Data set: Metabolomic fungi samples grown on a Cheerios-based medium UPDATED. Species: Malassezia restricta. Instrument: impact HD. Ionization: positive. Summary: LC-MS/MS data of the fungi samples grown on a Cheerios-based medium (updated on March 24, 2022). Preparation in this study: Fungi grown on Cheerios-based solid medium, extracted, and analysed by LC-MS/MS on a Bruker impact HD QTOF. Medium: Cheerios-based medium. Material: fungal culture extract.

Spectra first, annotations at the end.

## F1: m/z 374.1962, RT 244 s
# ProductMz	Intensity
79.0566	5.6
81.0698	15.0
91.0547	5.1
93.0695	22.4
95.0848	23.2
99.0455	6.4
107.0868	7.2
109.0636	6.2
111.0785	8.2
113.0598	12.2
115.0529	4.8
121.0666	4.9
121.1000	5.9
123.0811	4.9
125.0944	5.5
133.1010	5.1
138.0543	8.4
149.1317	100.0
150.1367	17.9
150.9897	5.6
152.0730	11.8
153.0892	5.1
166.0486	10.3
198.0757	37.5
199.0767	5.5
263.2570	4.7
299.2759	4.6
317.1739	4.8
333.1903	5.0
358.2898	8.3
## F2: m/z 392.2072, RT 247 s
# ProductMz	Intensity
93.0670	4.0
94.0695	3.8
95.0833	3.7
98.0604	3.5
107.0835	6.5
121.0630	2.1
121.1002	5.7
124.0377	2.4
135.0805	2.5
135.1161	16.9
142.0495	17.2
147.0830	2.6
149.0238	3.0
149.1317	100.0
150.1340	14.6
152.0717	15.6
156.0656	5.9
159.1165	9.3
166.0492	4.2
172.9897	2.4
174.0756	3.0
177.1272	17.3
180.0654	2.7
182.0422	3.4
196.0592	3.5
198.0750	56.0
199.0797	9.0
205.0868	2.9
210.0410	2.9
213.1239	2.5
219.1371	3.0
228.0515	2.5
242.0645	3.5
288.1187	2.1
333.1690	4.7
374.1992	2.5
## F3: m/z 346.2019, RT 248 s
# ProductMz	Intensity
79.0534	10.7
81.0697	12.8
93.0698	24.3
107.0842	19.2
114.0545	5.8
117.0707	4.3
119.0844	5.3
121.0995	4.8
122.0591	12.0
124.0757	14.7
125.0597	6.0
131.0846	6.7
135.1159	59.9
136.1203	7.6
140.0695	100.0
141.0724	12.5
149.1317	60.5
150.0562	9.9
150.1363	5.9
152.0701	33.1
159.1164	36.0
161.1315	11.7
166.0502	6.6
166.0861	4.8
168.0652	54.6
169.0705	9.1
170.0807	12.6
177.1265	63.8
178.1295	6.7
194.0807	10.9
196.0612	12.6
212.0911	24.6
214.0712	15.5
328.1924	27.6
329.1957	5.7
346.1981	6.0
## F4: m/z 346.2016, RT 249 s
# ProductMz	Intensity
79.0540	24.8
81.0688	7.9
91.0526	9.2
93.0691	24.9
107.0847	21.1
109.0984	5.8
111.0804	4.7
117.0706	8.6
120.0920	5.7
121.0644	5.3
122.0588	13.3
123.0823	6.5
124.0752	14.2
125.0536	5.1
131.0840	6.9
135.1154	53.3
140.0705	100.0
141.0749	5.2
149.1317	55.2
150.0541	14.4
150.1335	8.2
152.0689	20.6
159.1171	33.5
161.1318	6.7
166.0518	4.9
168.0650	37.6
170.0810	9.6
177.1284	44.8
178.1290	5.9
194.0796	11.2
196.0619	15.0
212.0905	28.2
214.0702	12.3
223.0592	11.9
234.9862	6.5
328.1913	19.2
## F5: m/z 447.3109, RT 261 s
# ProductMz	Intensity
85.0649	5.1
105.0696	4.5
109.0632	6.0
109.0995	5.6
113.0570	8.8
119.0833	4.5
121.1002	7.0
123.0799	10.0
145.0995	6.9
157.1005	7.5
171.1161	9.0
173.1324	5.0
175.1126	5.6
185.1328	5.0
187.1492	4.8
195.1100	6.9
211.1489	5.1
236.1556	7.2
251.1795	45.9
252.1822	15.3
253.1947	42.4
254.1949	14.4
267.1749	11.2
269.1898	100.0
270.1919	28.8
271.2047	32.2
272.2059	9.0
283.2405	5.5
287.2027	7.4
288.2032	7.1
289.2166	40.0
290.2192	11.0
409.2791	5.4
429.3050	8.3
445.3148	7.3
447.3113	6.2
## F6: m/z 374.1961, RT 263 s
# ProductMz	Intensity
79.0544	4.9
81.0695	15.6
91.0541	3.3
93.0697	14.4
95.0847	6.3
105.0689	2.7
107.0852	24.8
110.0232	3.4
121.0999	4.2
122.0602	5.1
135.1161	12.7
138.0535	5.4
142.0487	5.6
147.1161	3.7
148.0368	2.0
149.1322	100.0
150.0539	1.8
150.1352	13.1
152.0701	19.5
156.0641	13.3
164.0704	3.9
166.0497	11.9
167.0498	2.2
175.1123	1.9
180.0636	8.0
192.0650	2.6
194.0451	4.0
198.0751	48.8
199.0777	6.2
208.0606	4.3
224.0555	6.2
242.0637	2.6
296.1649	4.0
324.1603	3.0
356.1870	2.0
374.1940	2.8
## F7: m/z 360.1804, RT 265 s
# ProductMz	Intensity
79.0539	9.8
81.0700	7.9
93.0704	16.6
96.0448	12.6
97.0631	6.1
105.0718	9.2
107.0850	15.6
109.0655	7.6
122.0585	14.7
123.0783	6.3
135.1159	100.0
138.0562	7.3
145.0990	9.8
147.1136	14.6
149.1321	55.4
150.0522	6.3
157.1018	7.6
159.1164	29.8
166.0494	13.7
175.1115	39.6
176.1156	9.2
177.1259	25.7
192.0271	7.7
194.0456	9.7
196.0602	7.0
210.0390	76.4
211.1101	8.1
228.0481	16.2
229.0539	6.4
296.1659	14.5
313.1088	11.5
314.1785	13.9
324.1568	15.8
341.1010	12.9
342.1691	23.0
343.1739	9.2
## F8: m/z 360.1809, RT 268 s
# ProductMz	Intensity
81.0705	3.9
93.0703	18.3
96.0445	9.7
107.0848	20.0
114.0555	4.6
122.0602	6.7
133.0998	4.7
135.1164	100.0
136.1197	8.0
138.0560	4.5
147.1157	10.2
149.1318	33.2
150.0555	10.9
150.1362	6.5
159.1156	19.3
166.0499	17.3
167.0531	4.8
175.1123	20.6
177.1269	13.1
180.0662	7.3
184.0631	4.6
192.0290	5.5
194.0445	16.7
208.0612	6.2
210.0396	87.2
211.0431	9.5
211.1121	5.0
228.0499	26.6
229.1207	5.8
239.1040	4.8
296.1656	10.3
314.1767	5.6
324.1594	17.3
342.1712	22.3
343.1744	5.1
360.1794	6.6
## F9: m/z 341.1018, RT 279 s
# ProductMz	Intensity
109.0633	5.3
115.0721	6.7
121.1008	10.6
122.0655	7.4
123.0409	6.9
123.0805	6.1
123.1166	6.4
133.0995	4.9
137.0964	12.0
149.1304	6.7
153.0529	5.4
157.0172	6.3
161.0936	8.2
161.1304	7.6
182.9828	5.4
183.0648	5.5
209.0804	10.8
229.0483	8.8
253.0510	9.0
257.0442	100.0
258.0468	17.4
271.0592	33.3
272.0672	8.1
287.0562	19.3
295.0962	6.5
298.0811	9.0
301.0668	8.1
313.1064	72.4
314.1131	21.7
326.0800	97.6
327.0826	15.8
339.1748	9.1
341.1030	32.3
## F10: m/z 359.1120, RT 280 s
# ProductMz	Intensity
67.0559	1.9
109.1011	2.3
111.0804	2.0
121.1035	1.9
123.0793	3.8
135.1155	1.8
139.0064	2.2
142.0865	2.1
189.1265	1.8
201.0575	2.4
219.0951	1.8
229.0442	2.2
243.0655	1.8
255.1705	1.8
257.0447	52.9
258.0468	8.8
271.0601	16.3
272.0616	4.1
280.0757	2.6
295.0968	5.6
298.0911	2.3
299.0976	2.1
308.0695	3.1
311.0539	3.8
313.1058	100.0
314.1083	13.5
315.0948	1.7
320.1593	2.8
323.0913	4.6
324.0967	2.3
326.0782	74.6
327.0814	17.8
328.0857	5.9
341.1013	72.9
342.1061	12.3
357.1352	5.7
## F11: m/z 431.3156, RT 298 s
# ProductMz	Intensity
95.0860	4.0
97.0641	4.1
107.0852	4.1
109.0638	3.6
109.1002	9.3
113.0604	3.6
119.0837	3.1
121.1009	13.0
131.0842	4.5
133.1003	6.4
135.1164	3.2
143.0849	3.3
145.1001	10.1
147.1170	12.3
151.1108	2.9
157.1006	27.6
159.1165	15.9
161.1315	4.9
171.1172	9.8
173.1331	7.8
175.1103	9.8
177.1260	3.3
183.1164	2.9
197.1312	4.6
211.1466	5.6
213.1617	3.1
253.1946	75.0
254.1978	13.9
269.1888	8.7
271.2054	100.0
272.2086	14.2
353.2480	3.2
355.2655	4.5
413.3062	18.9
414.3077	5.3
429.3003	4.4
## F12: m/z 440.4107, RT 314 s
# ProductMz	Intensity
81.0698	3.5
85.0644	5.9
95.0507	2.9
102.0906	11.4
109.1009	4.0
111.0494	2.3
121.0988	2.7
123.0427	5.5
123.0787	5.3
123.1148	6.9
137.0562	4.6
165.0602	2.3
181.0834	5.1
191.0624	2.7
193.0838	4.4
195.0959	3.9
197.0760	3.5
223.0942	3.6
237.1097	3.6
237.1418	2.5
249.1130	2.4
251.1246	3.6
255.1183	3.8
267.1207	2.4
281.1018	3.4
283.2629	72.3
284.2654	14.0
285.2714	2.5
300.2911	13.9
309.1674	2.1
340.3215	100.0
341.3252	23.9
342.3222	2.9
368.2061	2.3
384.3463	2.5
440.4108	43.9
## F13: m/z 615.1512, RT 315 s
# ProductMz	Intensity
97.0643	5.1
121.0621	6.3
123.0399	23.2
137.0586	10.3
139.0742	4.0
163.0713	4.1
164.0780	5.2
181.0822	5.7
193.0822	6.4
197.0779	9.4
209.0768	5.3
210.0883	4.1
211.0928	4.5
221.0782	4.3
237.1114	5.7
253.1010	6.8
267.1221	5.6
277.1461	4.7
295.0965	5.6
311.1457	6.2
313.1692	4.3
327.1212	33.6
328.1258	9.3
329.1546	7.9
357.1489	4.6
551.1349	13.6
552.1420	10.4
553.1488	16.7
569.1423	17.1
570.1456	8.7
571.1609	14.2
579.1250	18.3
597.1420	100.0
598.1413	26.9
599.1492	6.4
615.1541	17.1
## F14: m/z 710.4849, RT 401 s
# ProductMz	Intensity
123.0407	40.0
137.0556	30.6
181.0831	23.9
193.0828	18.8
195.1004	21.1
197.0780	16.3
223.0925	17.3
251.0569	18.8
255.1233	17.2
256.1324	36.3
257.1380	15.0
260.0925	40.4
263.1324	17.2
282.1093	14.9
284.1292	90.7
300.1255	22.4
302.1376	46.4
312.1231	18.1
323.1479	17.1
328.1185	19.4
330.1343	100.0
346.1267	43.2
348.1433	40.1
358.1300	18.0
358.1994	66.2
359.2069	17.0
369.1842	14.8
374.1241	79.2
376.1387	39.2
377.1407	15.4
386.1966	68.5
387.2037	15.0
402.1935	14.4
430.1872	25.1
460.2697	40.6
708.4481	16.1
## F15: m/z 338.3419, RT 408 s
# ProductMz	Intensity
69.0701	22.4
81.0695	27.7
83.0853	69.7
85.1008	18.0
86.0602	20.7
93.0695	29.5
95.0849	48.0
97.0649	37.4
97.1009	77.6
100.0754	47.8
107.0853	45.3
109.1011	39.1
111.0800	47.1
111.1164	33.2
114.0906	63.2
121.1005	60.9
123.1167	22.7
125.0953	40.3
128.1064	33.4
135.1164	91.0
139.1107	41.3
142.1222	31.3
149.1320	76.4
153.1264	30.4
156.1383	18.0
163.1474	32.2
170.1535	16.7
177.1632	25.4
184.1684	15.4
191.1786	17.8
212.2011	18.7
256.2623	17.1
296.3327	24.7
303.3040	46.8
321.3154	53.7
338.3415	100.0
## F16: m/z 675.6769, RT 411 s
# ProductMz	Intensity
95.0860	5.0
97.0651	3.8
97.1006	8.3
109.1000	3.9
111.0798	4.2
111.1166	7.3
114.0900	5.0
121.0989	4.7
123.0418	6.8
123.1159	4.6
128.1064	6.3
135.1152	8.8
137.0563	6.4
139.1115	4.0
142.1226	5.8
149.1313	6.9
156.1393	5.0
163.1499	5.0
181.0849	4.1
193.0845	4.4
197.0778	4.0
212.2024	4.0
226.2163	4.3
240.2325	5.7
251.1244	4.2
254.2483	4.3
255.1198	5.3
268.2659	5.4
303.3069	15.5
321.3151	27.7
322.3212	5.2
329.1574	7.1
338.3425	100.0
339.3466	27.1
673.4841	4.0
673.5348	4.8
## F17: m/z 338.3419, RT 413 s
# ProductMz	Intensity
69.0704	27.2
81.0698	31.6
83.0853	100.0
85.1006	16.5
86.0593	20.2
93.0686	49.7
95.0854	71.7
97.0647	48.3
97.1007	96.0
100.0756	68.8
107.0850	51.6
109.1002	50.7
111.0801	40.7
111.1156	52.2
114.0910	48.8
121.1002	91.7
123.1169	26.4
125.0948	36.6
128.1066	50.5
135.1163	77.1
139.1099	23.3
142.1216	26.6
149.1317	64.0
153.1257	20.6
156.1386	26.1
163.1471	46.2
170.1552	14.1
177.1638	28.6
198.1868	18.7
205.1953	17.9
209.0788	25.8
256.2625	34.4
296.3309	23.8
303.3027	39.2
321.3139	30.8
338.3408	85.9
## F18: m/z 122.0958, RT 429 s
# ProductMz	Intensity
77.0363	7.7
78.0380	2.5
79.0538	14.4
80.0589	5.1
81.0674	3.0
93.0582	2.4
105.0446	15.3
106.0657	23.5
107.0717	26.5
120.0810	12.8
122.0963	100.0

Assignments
F1 (374.1962): Composition C21H28NO5+; not identified further.
Peak assignments: 317.1739: C19H25O4+; 198.0757: C9H12NO4+; 166.0486: C8H8NO3+; 149.1317: C11H17+; 138.0543: C7H8NO2+; 133.1010: C10H13+; 121.1000: C9H13+; 115.0529: C9H7+; 113.0598: C6H9O2+; 109.0636: C7H9O+; 95.0848: C7H11+; 93.0695: C7H9+; 91.0547: C7H7+; 81.0698: C6H9+
F2 (392.2072): Composition C21H30NO6+; not identified further.
Peak assignments: 333.1690: C19H25O5+; 198.0750: C9H12NO4+; 177.1272: C12H17O+; 166.0492: C8H8NO3+; 159.1165: C12H15+; 156.0656: C7H10NO3+; 149.1317: C11H17+; 142.0495: C6H8NO3+; 135.1161: C10H15+; 121.1002: C9H13+
F3 (346.2019): Composition C20H28NO4+; not identified further.
Peak assignments: 346.1981: precursor; 328.1924: C20H26NO3+; 212.0911: C10H14NO4+; 196.0612: C9H10NO4+; 194.0807: C10H12NO3+; 177.1265: C12H17O+; 170.0807: C8H12NO3+; 168.0652: C8H10NO3+; 166.0861: C9H12NO2+; 166.0502: C8H8NO3+; 161.1315: C12H17+; 159.1164: C12H15+; 152.0701: C8H10NO2+; 149.1317: C11H17+; 140.0695: C7H10NO2+; 135.1159: C10H15+; 131.0846: C10H11+; 125.0597: C7H9O2+; 124.0757: C7H10NO+; 122.0591: C7H8NO+; 119.0844: C9H11+; 117.0707: C9H9+; 114.0545: C5H8NO2+; 107.0842: C8H11+; 93.0698: C7H9+; 81.0697: C6H9+; 79.0534: C6H7+
F4 (346.2016): Composition C20H28NO4+; not identified further.
Peak assignments: 328.1913: C20H26NO3+; 212.0905: C10H14NO4+; 194.0796: C10H12NO3+; 170.0810: C8H12NO3+; 168.0650: C8H10NO3+; 161.1318: C12H17+; 159.1171: C12H15+; 150.0541: C8H8NO2+; 149.1317: C11H17+; 140.0705: C7H10NO2+; 135.1154: C10H15+; 131.0840: C10H11+; 124.0752: C7H10NO+; 122.0588: C7H8NO+; 121.0644: C8H9O+; 117.0706: C9H9+; 111.0804: C7H11O+; 107.0847: C8H11+; 93.0691: C7H9+; 81.0688: C6H9+; 79.0540: C6H7+
F5 (447.3109): Composition C27H43O5+; not identified further.
Peak assignments: 447.3113: precursor; 289.2166: C19H29O2+; 283.2405: C21H31+; 271.2047: C19H27O+; 269.1898: C19H25O+; 253.1947: C19H25+; 211.1489: C16H19+; 185.1328: C14H17+; 175.1126: C12H15O+; 173.1324: C13H17+; 171.1161: C13H15+; 157.1005: C12H13+; 121.1002: C9H13+; 105.0696: C8H9+; 85.0649: C5H9O+
Possible structures for C27H42O5 [M+H]+ (probability): CC1COC2(OC3C(O)C4C5CC=C6CC(O)CCC6(C)C5CCC4(C)C3C2C)C(O)C1: 14%; Cepagenin, CC1COC2(CC1O)OC1CC3C4CC=C5CC(O)CC(O)C5(C)C4CCC3(C)C1C2C: 9%; CC1C2C(CC3C4CC=C5CC(O)CC(O)C5(C)C4CCC32C)OC12CCC(C)(CO)O2: 4%; CC1C2C(CC3C4CC=C5CC(O)CC(O)C5(C)C4CCC32C)OC12CCC(C)(O)CO2: 3%; not listed: 70%
F6 (374.1961): Composition C21H28NO5+; not identified further.
Peak assignments: 374.1940: precursor; 224.0555: C10H10NO5+; 208.0606: C10H10NO4+; 198.0751: C9H12NO4+; 166.0497: C8H8NO3+; 156.0641: C7H10NO3+; 152.0701: C8H10NO2+; 149.1322: C11H17+; 142.0487: C6H8NO3+; 138.0535: C7H8NO2+; 135.1161: C10H15+; 122.0602: C7H8NO+; 121.0999: C9H13+; 107.0852: C8H11+; 95.0847: C7H11+; 93.0697: C7H9+; 81.0695: C6H9+; 79.0544: C6H7+
F7 (360.1804): C20H26NO5+; most likely C20H25NO5 as [M+H]+. No structure assigned.
Peak assignments: 342.1691: C20H24NO4+; 324.1568: C20H22NO3+; 296.1659: C19H22NO2+; 211.1101: C15H15O+; 210.0390: C9H8NO5+; 196.0602: C9H10NO4+; 194.0456: C9H8NO4+; 177.1259: C12H17O+; 175.1115: C12H15O+; 166.0494: C8H8NO3+; 159.1164: C12H15+; 157.1018: C12H13+; 149.1321: C11H17+; 135.1159: C10H15+; 109.0655: C7H9O+; 107.0850: C8H11+; 96.0448: C5H6NO+; 93.0704: C7H9+; 81.0700: C6H9+; 79.0539: C6H7+
Possible structures for C20H25NO5 [M+H]+ (probability): CC1C=CC2CCCCC2C1C(=O)C1C(=O)N2CCC3C(=O)OC1C32O: 35%; CC1C=CC2CCCCC2C1C(=O)C1=CC2(O)C(C(=O)O)CCN2C1=O: 8%; not listed: 57%
F8 (360.1809): C20H26NO5+; most likely C20H25NO5 as [M+H]+. No structure assigned.
Peak assignments: 360.1794: precursor; 342.1712: C20H24NO4+; 324.1594: C20H22NO3+; 314.1767: C19H24NO3+; 296.1656: C19H22NO2+; 229.1207: C15H17O2+; 211.1121: C15H15O+; 210.0396: C9H8NO5+; 208.0612: C10H10NO4+; 194.0445: C9H8NO4+; 192.0290: C9H6NO4+; 180.0662: C9H10NO3+; 177.1269: C12H17O+; 175.1123: C12H15O+; 166.0499: C8H8NO3+; 159.1156: C12H15+; 150.0555: C8H8NO2+; 149.1318: C11H17+; 147.1157: C11H15+; 135.1164: C10H15+; 133.0998: C10H13+; 122.0602: C7H8NO+; 114.0555: C5H8NO2+; 107.0848: C8H11+; 96.0445: C5H6NO+; 93.0703: C7H9+
Possible structures for C20H25NO5 [M+H]+ (probability): CC1C=CC2CCCCC2C1C(=O)C1C(=O)N2CCC3C(=O)OC1C32O: 35%; CC1C=CC2CCCCC2C1C(=O)C1=CC2(O)C(C(=O)O)CCN2C1=O: 8%; not listed: 57%
F9 (341.1018): Composition C19H17O6+; not identified further.
Peak assignments: 341.1030: precursor; 326.0800: C18H14O6+•; 313.1064: C18H17O5+; 295.0962: C18H15O4+; 287.0562: C15H11O6+; 271.0592: C15H11O5+; 257.0442: C14H9O5+; 229.0483: C13H9O4+; 183.0648: C9H11O4+
F10 (359.1120): C19H19O7+; most likely C19H18O7 as [M+H]+. No structure assigned.
Peak assignments: 341.1013: C19H17O6+; 326.0782: C18H14O6+•; 323.0913: C19H15O5+; 313.1058: C18H17O5+; 295.0968: C18H15O4+; 271.0601: C15H11O5+; 257.0447: C14H9O5+
F11 (431.3156): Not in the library, but it fragments like diosgenin (CC1CCC2(OC1)OC1CC3C4CC=C5CC(O)CCC5(C)C4CCC3(C)C1C2C) offset by +15.9949 = +O. So [M+H]+ of C27H42O4. Likely change: an extra oxygen (hydroxylated or oxidized form). The formula is firmer than the structure.
Peak assignments: 271.2054: C19H27O+; 269.1888: C19H25O+; 253.1946: C19H25+; 211.1466: C16H19+; 197.1312: C15H17+; 183.1164: C14H15+; 177.1260: C12H17O+; 175.1103: C12H15O+; 173.1331: C13H17+; 171.1172: C13H15+; 161.1315: C12H17+; 159.1165: C12H15+; 157.1006: C12H13+; 151.1108: C10H15O+; 147.1170: C11H15+; 145.1001: C11H13+; 143.0849: C11H11+; 135.1164: C10H15+; 133.1003: C10H13+; 131.0842: C10H11+; 121.1009: C9H13+; 109.1002: C8H13+; 109.0638: C7H9O+; 107.0852: C8H11+; 97.0641: C6H9O+; 95.0860: C7H11+
F12 (440.4107): C27H54NO3+; most likely C27H53NO3 as [M+H]+. No structure assigned. Likely class: Fatty Acyls.
Peak assignments: 440.4108: precursor; 340.3215: C21H42NO2+; 300.2911: C18H38NO2+; 283.2629: C18H35O2+; 102.0906: C5H12NO+; 85.0644: C5H9O+
Possible structures for C27H53NO3 [M+H]+ (probability): CCCCCCCCCCCCCCCC(=O)OCCN1C(C)(C)CC(O)CC1(C)C (in silico): 21%; not listed: 79%
F13 (615.1512): Composition C33H27O12+; not identified further.
Peak assignments: 615.1541: precursor; 598.1413: C33H26O11+•; 597.1420: C33H25O11+; 579.1250: C33H23O10+; 571.1609: C32H27O10+; 569.1423: C32H25O10+; 553.1488: C32H25O9+; 552.1420: C32H24O9+•; 551.1349: C32H23O9+; 357.1489: C24H21O3+; 329.1546: C23H21O2+; 327.1212: C19H19O5+; 295.0965: C18H15O4+; 253.1010: C20H13+; 97.0643: C6H9O+
F14 (710.4849): No annotation.
F15 (338.3419): Composition C22H44NO+; not identified further. Likely class: Fatty Acyls.
Peak assignments: 338.3415: precursor; 321.3154: C22H41O+; 303.3040: C22H39+; 296.3327: C20H42N+; 256.2623: C16H34NO+; 212.2011: C13H26NO+; 184.1684: C11H22NO+; 177.1632: C13H21+; 170.1535: C10H20NO+; 163.1474: C12H19+; 156.1383: C9H18NO+; 153.1264: C10H17O+; 149.1320: C11H17+; 142.1222: C8H16NO+; 139.1107: C9H15O+; 135.1164: C10H15+; 128.1064: C7H14NO+; 125.0953: C8H13O+; 123.1167: C9H15+; 121.1005: C9H13+; 114.0906: C6H12NO+; 111.1164: C8H15+; 111.0800: C7H11O+; 109.1011: C8H13+; 107.0853: C8H11+; 100.0754: C5H10NO+; 97.1009: C7H13+; 97.0649: C6H9O+; 95.0849: C7H11+; 93.0695: C7H9+; 86.0602: C4H8NO+; 85.1008: C6H13+; 83.0853: C6H11+; 81.0695: C6H9+; 69.0701: C5H9+
F16 (675.6769): Composition C44H87N2O2+; not identified further. Likely class: Fatty Acyls.
Peak assignments: 338.3425: C22H44NO+; 321.3151: C22H41O+; 254.2483: C16H32NO+; 240.2325: C15H30NO+; 226.2163: C14H28NO+; 149.1313: C11H17+; 142.1226: C8H16NO+; 128.1064: C7H14NO+; 123.1159: C9H15+; 114.0900: C6H12NO+; 111.1166: C8H15+; 111.0798: C7H11O+; 97.1006: C7H13+; 95.0860: C7H11+
F17 (338.3419): Composition C22H44NO+; not identified further. Likely class: Fatty Acyls.
Peak assignments: 338.3408: precursor; 321.3139: C22H41O+; 303.3027: C22H39+; 296.3309: C20H42N+; 256.2625: C16H34NO+; 177.1638: C13H21+; 163.1471: C12H19+; 156.1386: C9H18NO+; 149.1317: C11H17+; 142.1216: C8H16NO+; 135.1163: C10H15+; 128.1066: C7H14NO+; 125.0948: C8H13O+; 123.1169: C9H15+; 121.1002: C9H13+; 114.0910: C6H12NO+; 111.1156: C8H15+; 111.0801: C7H11O+; 109.1002: C8H13+; 107.0850: C8H11+; 100.0756: C5H10NO+; 97.1007: C7H13+; 97.0647: C6H9O+; 95.0854: C7H11+; 93.0686: C7H9+; 86.0593: C4H8NO+; 85.1006: C6H13+; 83.0853: C6H11+; 81.0698: C6H9+; 69.0704: C5H9+
F18 (122.0958): C8H12N+; most likely C8H11N as [M+H]+. No structure assigned. Likely class: Pyridines and derivatives.
Peak assignments: 122.0963: precursor; 107.0717: C7H9N+•; 106.0657: C7H8N+; 79.0538: C6H7+
Possible structures for C8H11N [M+H]+ (probability): 2,4,6-Trimethylpyridine, Cc1cc(C)nc(C)c1: 38%; 2,3,6-trimethylpyridine, Cc1ccc(C)c(C)n1: 4%; not listed: 58%
